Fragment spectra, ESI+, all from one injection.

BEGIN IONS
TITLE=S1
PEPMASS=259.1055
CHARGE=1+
259.1049 999 C12H16N2NaO3+ (precursor)
136.0758 713 C8H10NO+
113.0597 247 C6H9O2+
237.9087 223
86.0965 205 C5H12N+
75.0444 192 C3H7O2+
107.0493 180 C7H7O+
98.0609 145 C5H8NO+
138.0567 131
84.0817 124 C5H10N+
84.9606 114
129.1039 112
155.0831 103
233.1315 101
END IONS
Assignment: C12H16N2NaO3+; most likely C12H16N2O3 as [M+Na]+. No structure assigned. Likely class: Carboxylic acids and derivatives. Another ion of the same compound would help confirm this. Estimated probability 0.92. Retention 1.5 min.

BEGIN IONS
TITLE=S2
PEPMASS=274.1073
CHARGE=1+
215.0704 999 C13H11O3+ loss of C2H5NO
211.0756 716 C14H11O2+ loss of CH5NO2
257.0809 538 C15H13O4+ loss of NH3
228.1022 537 C14H14NO2+ loss of CH2O2
162.0763 510
86.0966 486
187.0754 286 C12H11O2+ loss of C3H5NO2
144.0656 270 C6H10NO3+
232.9284 197
216.0741 175
258.0835 136
212.0786 135
183.0806 120 C13H11O+ loss of C2H5NO3
250.9384 109
END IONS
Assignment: The ion is C15H16NO4+. Likely class: Carboxylic acids and derivatives. Estimated probability 1.00. Retention 1.5 min.

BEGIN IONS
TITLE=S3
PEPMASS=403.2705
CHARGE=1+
403.2705 999 C22H35N4O3+ (precursor)
360.2285 262 C20H30N3O3+ loss of C2H5N
204.1021 238 C12H14NO2+
348.2285 193 C19H30N3O3+ loss of C3H5N
84.0809 153 C5H10N+
86.0965 150 C5H12N+
197.1286 146 C10H17N2O2+
147.0440 143 C9H7O2+
346.2128 139 C19H28N3O3+ loss of C3H7N
171.1492 122 C9H19N2O+
240.1709 116 C12H22N3O2+
98.0965 114 C6H12N+
140.0681 101
166.0502 100 C8H8NO3+
END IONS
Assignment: The ion is C22H35N4O3+. Another ion of the same compound would help confirm this. Estimated probability 0.94. Retention 1.7 min.

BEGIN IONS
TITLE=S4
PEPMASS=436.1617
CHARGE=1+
257.0807 999 C15H13O4+
215.0704 935 C13H11O3+
274.1066 696 C15H16NO4+
85.0285 570 C4H5O2+
228.1021 502 C14H14NO2+
211.0755 341 C14H11O2+
273.0754 287 C15H13O5+
147.0441 195 C9H7O2+
258.0840 194
127.0390 178 C6H7O3+
216.0740 146
274.0784 139
275.1098 136
419.1338 127 C21H23O9+ loss of NH3
END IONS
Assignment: C21H26NO9+; most likely C21H25NO9 as [M+H]+. No structure assigned. Estimated probability 0.95. Retention 1.7 min.
Structure candidates for C21H25NO9 [M+H]+, most likely first: NC(Cc1ccc(Oc2ccc(OC3OC(CO)C(O)C(O)C3O)cc2)cc1)C(=O)O (in silico) (0.15); none of these (0.85)

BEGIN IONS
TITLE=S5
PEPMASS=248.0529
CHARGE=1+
248.0529 999 C10H11NNaO5+ (precursor)
160.0370 379 C7H7NNaO2+ loss of C3H4O3
147.0441 198 C9H7O2+
187.0240 93 C8H6NNaO3+•
112.1121 51
119.0493 51 C8H7O+
188.0318 48 C8H7NNaO3+ loss of C2H4O2
216.0275 48 C9H7NNaO4+ loss of CH4O
129.1402 46
106.0864 40
164.0166 38
83.0105 37 C2H4NaO2+
161.0403 36
127.0405 28
END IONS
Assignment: C10H11NNaO5+; most likely C10H11NO5 as [M+Na]+. No structure assigned. Another ion of the same compound would help confirm this. Estimated probability 0.91. Retention 1.9 min.

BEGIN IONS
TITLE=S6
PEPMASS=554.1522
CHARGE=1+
139.0391 999 C7H7O3+
127.0390 841 C6H7O3+
85.0286 809 C4H5O2+
289.0703 807 C15H13O6+
229.1550 601
97.0285 430 C5H5O2+
287.0550 313 C15H11O6+
109.0285 309 C6H5O2+
145.0495 295 C6H9O4+
123.0443 279 C7H7O2+
212.1043 248 C11H16O4+•
163.0390 239 C9H7O3+
137.0250 212
331.0874 206 C10H19O12+
END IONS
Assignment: The ion is C24H28NO14+. Estimated probability 1.00. Retention 2.3 min.

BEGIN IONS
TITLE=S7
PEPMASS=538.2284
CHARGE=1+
137.0598 999 C8H9O2+
311.1272 564 C19H19O4+
175.0755 390 C11H11O2+
279.1014 346 C18H15O3+
251.1068 336 C17H15O2+
177.0548 218 C10H9O3+
187.0752 195 C12H11O2+
161.0599 168 C10H9O2+
312.1300 160
323.1284 110
86.0966 90
207.0653 86 C11H11O4+
138.0651 79
280.1060 77
END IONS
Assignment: The ion is C26H36NO11+. Likely class: 2-arylbenzofuran flavonoids. Estimated probability 1.00. Retention 2.6 min.

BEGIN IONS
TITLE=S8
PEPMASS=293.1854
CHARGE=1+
120.0809 999 C8H10N+
146.1176 296 C7H16NO2+
86.0966 273 C5H12N+
121.0843 102
180.1019 91 C10H14NO2+
293.1867 45 C16H25N2O3+ (precursor)
166.0499 41 C8H8NO3+
123.1167 38
233.1651 36
202.1077 33
102.0915 33
143.0947 31
END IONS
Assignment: C16H25N2O3+; most likely C16H24N2O3 as [M+H]+. No structure assigned. Likely class: Carboxylic acids and derivatives. Estimated probability 0.98. Retention 2.8 min.
Structure candidates for C16H24N2O3 [M+H]+, most likely first: COC(=O)C(CC(C)C)NC(=O)C(N)Cc1ccccc1 (0.46); COC(=O)C(Cc1ccccc1)NC(=O)C(N)CC(C)C (0.07); CCC(C)C(NC(=O)C(N)Cc1ccccc1)C(=O)OC (in silico) (0.03); none of these (0.44)

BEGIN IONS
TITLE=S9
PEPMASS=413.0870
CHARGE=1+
299.0546 999 C14H11ClF3N2+
395.0763 685 C19H15ClF3N2O2+ loss of H2O
413.0871 340 C19H17ClF3N2O3+ (precursor)
367.0818 266 C18H15ClF3N2O+ loss of CH2O2
300.0580 248
329.0653 245
396.0802 242
287.0547 242 C13H11ClF3N2+
325.0702 241 C16H13ClF3N2+ loss of C3H4O3
323.0548 221 C16H11ClF3N2+ loss of C3H6O3
339.0551 209
339.0927 185 C16H17ClFN2O3+ loss of C3F2
353.0659 150 C17H13ClF3N2O+ loss of C2H4O2
120.0810 128 C8H10N+
END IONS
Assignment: The ion is best explained as C19H17ClF3N2O3+. Retention 2.9 min.

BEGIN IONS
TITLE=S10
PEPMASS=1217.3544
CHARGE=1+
395.0761 999 C21H15O8+
315.0491 635 C16H11O7+
413.0866 540 C21H17O9+
463.1233 505 C22H23O11+
299.0542 495 C16H11O6+
367.0813 466 C20H15O7+
431.0973 456 C21H19O10+
427.1024 455 C22H19O9+
445.1127 371 C22H21O10+
339.0866 258 C19H15O6+
396.0797 240
409.0917 203 C22H17O8+
85.0285 134 C4H5O2+
329.0651 126 C17H13O7+
END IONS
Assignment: The ion is C56H65O30+. Estimated probability 0.96. Retention 3.0 min.

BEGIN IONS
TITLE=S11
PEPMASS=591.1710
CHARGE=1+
427.1024 999 C22H19O9+
313.0699 972 C17H13O6+
409.0918 674 C22H17O8+
445.1130 577 C22H21O10+
85.0285 384 C4H5O2+
381.0971 379 C21H17O7+
343.0814 348 C18H15O7+
339.0866 309 C19H15O6+
383.0757 307 C20H15O8+
428.1058 289
367.0815 281 C20H15O7+
314.0736 237
341.0655 220 C18H13O7+
395.0760 203
END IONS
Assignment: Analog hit: a known compound | CC1OC(c2c(O)cc3oc(-c4ccc(O)cc4)cc(=O)c3c2O)C(OC2OC(C)C(O)C(O)C2O)C(O)C1=O | [M+H]+ | delta +30.0106 | +CH2O. Ion C28H31O14+, neutral C28H30O14. The link is tentative. Retention 3.0 min.

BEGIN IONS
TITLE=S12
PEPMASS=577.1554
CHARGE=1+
397.0918 999 C21H17O8+
379.0813 934 C21H15O7+
299.0544 920 C16H11O6+
413.0863 844 C21H17O9+
283.0596 814 C16H11O5+
395.0760 726 C21H15O8+
415.1024 714 C21H19O9+
85.0285 579 C4H5O2+
431.0969 490 C21H19O10+
351.0866 437 C20H15O6+
367.0812 412 C20H15O7+
325.0701 379 C18H13O6+
313.0697 328 C17H13O6+
337.0703 311 C19H13O6+
END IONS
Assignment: The ion is C27H29O14+. Likely class: Flavonoids. Estimated probability 1.00. Retention 3.0 min.

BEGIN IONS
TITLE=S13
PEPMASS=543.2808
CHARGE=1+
219.1745 999 C15H23O+
237.1850 271 C15H25O2+
220.1779 210
127.0390 141 C6H7O3+
85.0286 101 C4H5O2+
135.1170 97 C10H15+
103.0390 95 C4H7O3+
135.0807 83 C9H11O+
163.0604 75 C6H11O5+
145.0497 74 C6H9O4+
161.1324 55 C12H17+
201.1640 52 C15H21+
238.1922 46
123.0818 45
END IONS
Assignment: C27H43O11+; most likely C27H42O11 as [M+H]+. No structure assigned. Estimated probability 0.93. Retention 3.1 min.

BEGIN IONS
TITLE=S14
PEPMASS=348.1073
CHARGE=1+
302.1017 999 C16H16NO5+ loss of CH2O2
303.1051 235
330.0973 187 C17H16NO6+ loss of H2O
331.1002 46
85.0286 45 C4H5O2+
242.0815 43 C14H12NO3+
287.0779 42
286.0706 42 C15H12NO5+ loss of C2H6O2
END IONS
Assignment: Best formula C17H17NO7 as [M+H]+; not identified further. Retention 3.2 min.

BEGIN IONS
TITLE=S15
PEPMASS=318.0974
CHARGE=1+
272.0916 999 C15H14NO4+ loss of CH2O2
273.0950 230
300.0861 196 C16H14NO5+ loss of H2O
257.0681 95
301.0903 38
END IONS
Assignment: C16H16NO6+; most likely C16H15NO6 as [M+H]+. No structure assigned. Estimated probability 0.97. Retention 3.2 min.

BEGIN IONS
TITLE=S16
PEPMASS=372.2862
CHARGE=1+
86.0965 999 C5H12N+
199.1805 451 C11H23N2O+
146.1175 230 C7H16NO2+
227.1754 166 C12H23N2O2+
87.1001 85
166.0523 76
200.1841 75
259.2017 70 C13H27N2O3+
147.0459 60
194.0476 54
177.0570 31
END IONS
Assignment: C19H38N3O4+; most likely C19H37N3O4 as [M+H]+. No structure assigned. Estimated probability 0.98. Retention 3.2 min.

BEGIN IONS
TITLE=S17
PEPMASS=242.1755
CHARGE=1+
224.1648 999 C13H22NO2+ loss of H2O
225.1685 190
98.0965 181 C6H12N+
96.0809 165 C6H10N+
206.1541 157 C13H20NO+ loss of 2 H2O
196.1696 133 C12H22NO+ loss of CH2O2
227.1282 74
140.0710 63 C7H10NO2+
99.0805 62 C6H11O+
178.1595 55 C12H20N+ loss of CH2O2 + H2O
122.0616 52
224.1440 51
207.1606 40
197.0148 40
END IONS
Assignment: C13H24NO3+; most likely C13H23NO3 as [M+H]+. No structure assigned. Estimated probability 0.88. Retention 3.3 min.

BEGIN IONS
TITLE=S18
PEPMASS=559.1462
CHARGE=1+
295.0598 999 C17H11O5+
307.0590 769 C18H11O5+
409.0919 762 C22H17O8+
325.0703 689 C18H13O6+
391.0826 683 C22H15O7+
379.0809 637 C21H15O7+
421.0928 611 C23H17O8+
523.1249 599 C27H23O11+ loss of 2 H2O
397.0931 598 C21H17O8+
283.0597 587 C16H11O5+
363.0861 555 C21H15O6+
337.0698 471 C19H13O6+
351.0862 449 C20H15O6+
505.1128 423 C27H21O10+ loss of 3 H2O
END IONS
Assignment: Ion formula probably C27H27O13+. Estimated probability 0.78. Retention 3.4 min.
Structure candidates for C27H30O15 [M+H-2H2O]+, most likely first: Vicenin 2, O=c1cc(-c2ccc(O)cc2)oc2c(C3OC(CO)C(O)C(O)C3O)c(O)c(C3OC(CO)C(O)C(O)C3O)c(O)c12 (0.08); O=c1c(-c2ccc(O)cc2)coc2c(C3OC(CO)C(O)C(O)C3O)c(O)c(C3OC(CO)C(O)C(O)C3O)c(O)c12 (0.07); none of these (0.85)

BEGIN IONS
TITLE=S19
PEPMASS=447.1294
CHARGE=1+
379.0814 999 C21H15O7+ loss of CH8O3
380.0848 311
397.0919 287 C21H17O8+ loss of CH6O2
353.0657 215 C19H13O7+ loss of C3H10O3
313.0753 158
351.0862 147 C20H15O6+ loss of C2H8O4
299.0542 139 C16H11O6+
337.0700 113 C19H13O6+
398.0954 89
415.1026 80 C21H19O9+ loss of CH4O
315.0484 53
313.0377 51
354.0690 50
352.0901 45
END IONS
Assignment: C22H23O10+; most likely C22H22O10 as [M+H]+. No structure assigned. Estimated probability 0.93. Retention 3.5 min.

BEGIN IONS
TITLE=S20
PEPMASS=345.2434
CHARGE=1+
97.0649 999 C6H9O+
109.0649 868 C7H9O+
345.2427 817 C22H33O3+ (precursor)
271.2056 182 C19H27O+ loss of C3H6O2
253.1946 108 C19H25+ loss of C3H8O3
299.2364 100 C21H31O+ loss of CH2O2
327.2322 82 C22H31O2+ loss of H2O
281.2263 81 C21H29+ loss of CH2O2 + H2O
98.0682 68
110.0681 62
123.0816 57
81.0708 55 C6H9+
309.2266 53
83.0500 48 C5H7O+
END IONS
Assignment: The ion is C22H33O3+. Likely class: Steroids and steroid derivatives. Estimated probability 1.00. Retention 3.5 min.

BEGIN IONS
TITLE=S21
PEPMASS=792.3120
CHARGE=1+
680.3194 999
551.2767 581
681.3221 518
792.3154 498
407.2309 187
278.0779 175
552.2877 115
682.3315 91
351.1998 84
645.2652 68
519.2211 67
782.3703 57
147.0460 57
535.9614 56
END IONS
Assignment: No confident match or formula. Retention 3.7 min.

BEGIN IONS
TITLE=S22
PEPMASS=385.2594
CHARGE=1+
293.2113 999 C18H29O3+ loss of C3H8O3
125.0961 828 C8H13O+
189.1122 786 C9H17O4+
137.0597 751 C8H9O2+
97.1013 648 C7H13+
163.1139 630
275.1996 595 C18H27O2+
83.0856 517 C6H11+
81.0702 496 C6H9+
107.0858 480 C8H11+
385.2596 474 C21H37O6+ (precursor)
95.0495 438 C6H7O+
79.0545 353 C6H7+
105.0347 329
END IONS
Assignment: The ion is C21H37O6+. Estimated probability 0.99. Retention 3.8 min.

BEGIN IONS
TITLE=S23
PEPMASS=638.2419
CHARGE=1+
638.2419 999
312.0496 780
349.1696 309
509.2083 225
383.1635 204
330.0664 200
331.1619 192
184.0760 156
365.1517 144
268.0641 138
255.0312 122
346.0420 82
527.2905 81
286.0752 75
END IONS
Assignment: No annotation. Retention 3.9 min.

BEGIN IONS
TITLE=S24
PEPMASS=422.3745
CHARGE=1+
422.3744 999 C25H48N3O2+ (precursor)
405.3474 166 C25H45N2O2+ loss of NH3
404.3644 94 C25H46N3O+ loss of H2O
351.3005 90 C21H39N2O2+ loss of C4H9N
333.2912 71 C21H37N2O+ loss of C4H11NO
112.1133 59
406.3587 52
352.3075 35
347.3125 20
84.0814 20 C5H10N+
81.0707 17 C6H9+
365.1445 16
334.2778 14
90.9776 11
END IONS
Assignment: The ion is C25H48N3O2+. Estimated probability 1.00. Retention 4.2 min.

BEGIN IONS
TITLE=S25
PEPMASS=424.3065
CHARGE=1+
268.1906 999 C15H26NO3+
424.3062 988 C24H42NO5+ (precursor)
90.9766 267
206.1546 256 C13H20NO+
220.9356 191
269.1947 187
288.9265 122
180.1403 117
182.1570 55
83.0864 42 C6H11+
140.1087 40
238.1829 35
349.1746 32
END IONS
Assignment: The ion is C24H42NO5+. Another ion of the same compound would help confirm this. Estimated probability 0.93. Retention 4.6 min.

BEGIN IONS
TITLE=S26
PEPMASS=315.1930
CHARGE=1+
315.1929 999 C18H28NaO3+ (precursor)
149.0599 116 C9H9O2+
182.1177 36
105.0335 25 C7H5O+
200.1282 17
150.0654 13
95.0865 12 C7H11+
155.1087 12
81.0707 11 C6H9+
136.1135 10
256.1955 10
280.2679 10
183.1231 8
109.1024 8
END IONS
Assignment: The ion is C18H28NaO3+. Another ion of the same compound would help confirm this. Estimated probability 0.90. Retention 5.0 min.

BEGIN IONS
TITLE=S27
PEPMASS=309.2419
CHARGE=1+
277.2159 999 C18H29O2+ loss of CH4O
81.0701 539 C6H9+
93.0700 530 C7H9+
95.0856 460 C7H11+
309.2419 440 C19H33O3+ (precursor)
107.0856 376 C8H11+
121.1012 320 C9H13+
79.0545 307 C6H7+
135.1169 301 C10H15+
109.1013 285 C8H13+
133.1012 277 C10H13+
99.0805 274 C6H11O+
147.1169 259 C11H15+
161.1326 252 C12H17+
END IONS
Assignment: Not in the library, but it fragments like FA 18:3;O offset by +14.0157 = +CH2. Formula C19H32O3, [M+H]+. The scaffold is a hypothesis. Retention 5.3 min.

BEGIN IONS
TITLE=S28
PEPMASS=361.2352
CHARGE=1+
361.2351 999 C20H34NaO4+ (precursor)
292.1642 171
261.1460 85 C14H22NaO3+
277.1409 68 C14H22NaO4+ loss of C6H12
293.1675 35
262.1537 18
90.9766 17
89.0607 13
278.1495 12
292.1343 7
324.3639 6
END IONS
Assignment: C20H34NaO4+; most likely C20H34O4 as [M+Na]+. No structure assigned. Estimated probability 0.98. Retention 5.4 min.

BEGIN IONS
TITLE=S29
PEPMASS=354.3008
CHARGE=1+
277.2159 999 C18H29O2+ loss of C3H11NO
81.0701 830 C6H9+
95.0856 780 C7H11+
109.1013 582 C8H13+
263.2366 515 C18H31O+ loss of C3H9NO2
245.2263 464 C18H29+
121.1012 405 C9H13+
337.2735 318 C21H37O3+ loss of NH3
135.1169 318 C10H15+
107.0856 301 C8H11+
133.1012 299 C10H13+
123.1169 295 C9H15+
93.0700 291 C7H9+
309.2421 282 C19H33O3+ loss of C2H7N
END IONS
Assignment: The ion is C21H40NO3+. Estimated probability 1.00. Retention 5.6 min.

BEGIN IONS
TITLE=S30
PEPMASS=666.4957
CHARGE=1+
277.1841 999 C20H23N+•
137.0598 893 C8H9O2+
613.4471 832 C38H61O6+ loss of 2 H2O + NH3
337.2735 680 C21H37O3+
280.1543 546 C15H22NO4+
277.2200 493
95.0857 425 C7H11+
81.0701 403 C6H9+
614.4516 385
117.0909 346 C6H13O2+
351.2167 325 C20H31O5+
295.1944 322 C20H25NO+•
505.3910 254 C31H53O5+
298.1647 248 C15H24NO5+
END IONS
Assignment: The ion is C38H68NO8+. Estimated probability 0.90. Retention 5.9 min.

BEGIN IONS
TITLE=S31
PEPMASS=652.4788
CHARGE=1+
337.2734 999 C21H37O3+
137.0598 818 C8H9O2+
585.4154 777 C36H57O6+ loss of CH9NO2
267.1589 735 C15H23O4+
249.1485 440 C15H21O3+
586.4181 358
338.2771 254
81.0701 205 C6H9+
323.1850 195 C18H27O5+
95.0856 176 C7H11+
107.0856 145 C8H11+
203.1434 130 C14H19O+
268.1617 121
617.4421 114 C37H61O7+ loss of H2O + NH3
END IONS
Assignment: C37H66NO8+; most likely C37H62O8 as [M+NH4]+. No structure assigned. Estimated probability 0.94. Retention 5.9 min.

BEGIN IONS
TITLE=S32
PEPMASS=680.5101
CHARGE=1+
277.1794 999 C17H25O3+
137.0598 837 C8H9O2+
613.4464 691 C38H61O6+ loss of CH9NO2
337.2734 604 C21H37O3+
614.4498 377
295.1899 345 C17H27O4+
351.2166 218 C20H31O5+
231.1743 210 C16H23O+
278.1828 204
249.1848 203 C16H25O2+
81.0700 175 C6H9+
338.2769 168
203.1795 141 C15H23+
111.0441 137 C6H7O2+
END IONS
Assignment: C39H70NO8+; most likely C39H66O8 as [M+NH4]+. No structure assigned. Estimated probability 0.94. Retention 6.1 min.

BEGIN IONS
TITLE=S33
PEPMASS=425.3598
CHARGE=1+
425.3606 999 C24H50NaO4+ (precursor)
83.0858 98 C6H11+
137.0616 66
95.0865 54 C7H11+
81.0707 50 C6H9+
109.1018 21 C8H13+
275.2756 20
135.1179 20 C10H15+
83.0819 19
169.0285 17
107.0864 15 C8H11+
137.0523 14
269.1944 14
142.1236 13
END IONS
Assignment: C24H50NaO4+; most likely C24H50O4 as [M+Na]+. No structure assigned. Likely class: Organooxygen compounds. Another ion of the same compound would help confirm this. Estimated probability 0.92. Retention 6.3 min.

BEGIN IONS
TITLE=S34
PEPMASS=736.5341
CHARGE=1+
736.5341 999 C40H75NNaO9+ (precursor)
482.3087 30 C24H45NNaO7+
320.2556 12 C18H35NNaO2+
483.3119 9
574.4822 7 C34H65NNaO4+
556.4713 6 C34H63NNaO3+
185.0448 6 C8H9O5+
END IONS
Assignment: C40H75NNaO9+; most likely C40H75NO9 as [M+Na]+. No structure assigned. Likely class: Sphingolipids. Estimated probability 0.92. Retention 6.3 min.

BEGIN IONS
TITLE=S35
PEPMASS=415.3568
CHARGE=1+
151.0754 999 C9H11O2+
119.0855 337 C9H11+
177.0910 323 C11H13O2+
191.1066 273 C12H15O2+
205.1227 174 C13H17O2+
152.0791 100
135.0819 58
165.0931 54
178.0966 45
95.0862 39
149.0980 39
192.1122 38
END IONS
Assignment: The ion is C28H47O2+. Estimated probability 0.94. Retention 6.5 min.
Structure candidates for C28H46O2 [M+H]+, most likely first: CC(C)=CCCC(C)CCCC(C)CCCC1(C)CCc2cc(O)c(C)c(C)c2O1 (0.23); CC(=CCCC1(C)CCc2c(C)c(O)cc(C)c2O1)CCCC(C)CCCC(C)C (0.16); CC(=CCC1=C(C)C(=O)C=C(C)C1=O)CCCC(C)CCCC(C)CCCC(C)C (0.03); none of these (0.58)

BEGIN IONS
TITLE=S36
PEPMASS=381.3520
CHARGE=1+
381.3535 999 C28H45+ (precursor)
147.1169 602 C11H15+
161.1326 597 C12H17+
109.1013 555 C8H13+
95.0855 549 C7H11+
81.0700 485 C6H9+
135.1168 411 C10H15+
121.1015 281 C9H13+
159.1170 263 C12H15+
123.1180 253
175.1507 241
107.0864 241 C8H11+
149.1344 228
119.0867 211
END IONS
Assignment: The ion is C28H45+. Likely class: Steroids and steroid derivatives. Estimated probability 0.98. Retention 7.0 min.

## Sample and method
Organism: Zea mays with Bacillus subtilis
Instrument: Q-Exactive
Preparation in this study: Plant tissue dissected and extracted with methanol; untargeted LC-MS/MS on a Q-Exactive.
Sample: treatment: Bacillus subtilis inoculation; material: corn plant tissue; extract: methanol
Study: Corn-Bacillus Interaction V
MassIVE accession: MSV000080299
